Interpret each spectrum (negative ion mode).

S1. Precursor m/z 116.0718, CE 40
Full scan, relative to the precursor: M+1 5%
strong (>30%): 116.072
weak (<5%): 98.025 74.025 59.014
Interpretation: Ion formula C5H10NO2-; adduct and structure open. Class: Carboxylic acids and derivatives. Elutes at 10.3 min.
Assigned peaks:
59.014 = C2H3O2-
74.025 = C2H4NO2-
116.072 = precursor

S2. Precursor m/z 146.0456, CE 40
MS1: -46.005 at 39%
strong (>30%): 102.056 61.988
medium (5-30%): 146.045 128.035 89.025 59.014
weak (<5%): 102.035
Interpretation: Ion formula C5H8NO4-; adduct and structure open. Class: Carboxylic acids and derivatives. Elutes at 10.3 min.
Assigned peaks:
59.014 = C2H3O2-
89.025 = C3H5O3-
102.056 = C4H8NO2-
128.035 = C5H6NO3-
146.045 = precursor

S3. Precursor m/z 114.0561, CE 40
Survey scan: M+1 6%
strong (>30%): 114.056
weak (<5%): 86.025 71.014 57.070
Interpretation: Ion formula C5H8NO2-; adduct and structure open. Elutes at 10.3 min.
Assigned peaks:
71.014 = C3H3O2-
86.025 = C3H4NO2-
114.056 = precursor

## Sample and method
Sample origin: Mus musculus
MS platform: Thermo Q Exactive Orbitrap
Study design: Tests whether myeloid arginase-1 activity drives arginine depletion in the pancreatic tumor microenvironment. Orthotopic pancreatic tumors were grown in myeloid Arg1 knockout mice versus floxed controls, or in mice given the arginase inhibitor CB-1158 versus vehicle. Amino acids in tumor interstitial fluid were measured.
Sample: treatment: arginase inhibitor CB-1158; time: 2 hours after treatment; dose: 100 mg/kg; material: tumor interstitial fluid (pancreatic ductal adenocarcinoma); chromatography: HILIC; XBridge Amide (100 x 4.6mm,3.5um)
Study: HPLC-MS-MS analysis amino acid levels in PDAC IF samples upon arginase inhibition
